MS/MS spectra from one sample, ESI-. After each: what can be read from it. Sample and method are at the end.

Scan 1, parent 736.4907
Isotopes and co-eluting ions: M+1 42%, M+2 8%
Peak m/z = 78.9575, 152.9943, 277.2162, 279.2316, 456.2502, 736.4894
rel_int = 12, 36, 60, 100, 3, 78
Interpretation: Likely formula C41H72NO8P ([M-H]-, ion C41H71NO8P-). Likely class: Glycerophospholipids. RT = 3.4 min Collision energy 30.
Candidates for C41H72NO8P [M-H]-, with the chance of each: CCC=CCC=CCC=CCCCCCCCC(=O)OCC(O)COP(=O)(O)OCCNC(=O)CCCCCCCC=CCC=CCCCCC (29%); other (71%)
Peak formulas, by exact mass: 152.9943: C3H6O5P-; 277.2162: C18H29O2-; 279.2316: C18H31O2-; 736.4894: precursor

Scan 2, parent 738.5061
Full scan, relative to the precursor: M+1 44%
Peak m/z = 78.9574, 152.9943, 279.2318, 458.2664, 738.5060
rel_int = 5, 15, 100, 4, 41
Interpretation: Composition C41H73NO8P-; not identified further. RT = 3.6 min Collision energy 30.
Peak formulas, by exact mass: 152.9943: C3H6O5P-; 279.2318: C18H31O2-; 738.5060: precursor

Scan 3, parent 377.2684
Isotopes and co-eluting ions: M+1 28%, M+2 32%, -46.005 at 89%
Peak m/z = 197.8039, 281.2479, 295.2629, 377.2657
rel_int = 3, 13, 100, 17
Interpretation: Composition C23H37O4-; not identified further. RT = 3.0 min Collision energy 30.
Peak formulas, by exact mass: 281.2479: C18H33O2- (C5H4O2 lost); 295.2629: C19H35O2- (C4H2O2 lost); 377.2657: precursor

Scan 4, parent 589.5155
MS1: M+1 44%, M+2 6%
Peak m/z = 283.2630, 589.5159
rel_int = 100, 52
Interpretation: Composition C36H70NaO4-; not identified further. This ion alone may not settle the call. RT = 3.2 min Collision energy 30.
Peak formulas, by exact mass: 283.2630: C18H35O2-; 589.5159: precursor

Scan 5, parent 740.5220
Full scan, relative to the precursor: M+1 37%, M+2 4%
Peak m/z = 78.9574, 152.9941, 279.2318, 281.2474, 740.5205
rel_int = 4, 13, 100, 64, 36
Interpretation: Likely formula C41H76NO8P ([M-H]-, ion C41H75NO8P-). Likely class: Glycerophospholipids. RT = 3.8 min Collision energy 30.
Peak formulas, by exact mass: 152.9941: C3H6O5P-; 279.2318: C18H31O2-; 281.2474: C18H33O2-; 740.5205: precursor

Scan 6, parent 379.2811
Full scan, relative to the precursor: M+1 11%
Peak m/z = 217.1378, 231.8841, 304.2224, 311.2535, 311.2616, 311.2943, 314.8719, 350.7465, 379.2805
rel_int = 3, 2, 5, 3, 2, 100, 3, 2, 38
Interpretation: Composition C21H40NaO4-; not identified further. This ion alone may not settle the call. RT = 3.8 min Collision energy 30.
Peak formulas, by exact mass: 311.2943: C20H39O2- (CHNaO2 lost); 379.2805: precursor

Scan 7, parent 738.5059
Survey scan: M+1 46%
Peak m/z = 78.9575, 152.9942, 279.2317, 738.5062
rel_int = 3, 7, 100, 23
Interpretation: Composition C41H73NO8P-; not identified further. Likely class: Glycerophospholipids. RT = 3.6 min Collision energy 30.
Peak formulas, by exact mass: 152.9942: C3H6O5P-; 279.2317: C18H31O2-; 738.5062: precursor

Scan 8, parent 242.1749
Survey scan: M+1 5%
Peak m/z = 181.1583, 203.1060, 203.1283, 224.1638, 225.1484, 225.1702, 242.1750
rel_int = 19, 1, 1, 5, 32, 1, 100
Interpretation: Likely formula C13H25NO3 ([M-H]-, ion C13H24NO3-). RT = 3.0 min Collision energy 30.
Candidates for C13H25NO3 [M-H]-, with the chance of each: 13-amino-13-oxotridecanoic acid, NC(=O)CCCCCCCCCCCC(=O)O (in silico) (17%); other (83%)
Peak formulas, by exact mass: 181.1583: C12H21O- (CH3NO2 lost); 224.1638: C13H22NO2- (H2O lost); 225.1484: C13H21O3- (NH3 lost); 242.1750: precursor

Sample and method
Organism or sample type: Homo sapiens
MS platform: Thermo Q Exactive Plus Orbitrap
Run details: method: CSH, negative mode; material: jejunum lumen supernatant; time: time point 10; factor: Time point 10
Dataset: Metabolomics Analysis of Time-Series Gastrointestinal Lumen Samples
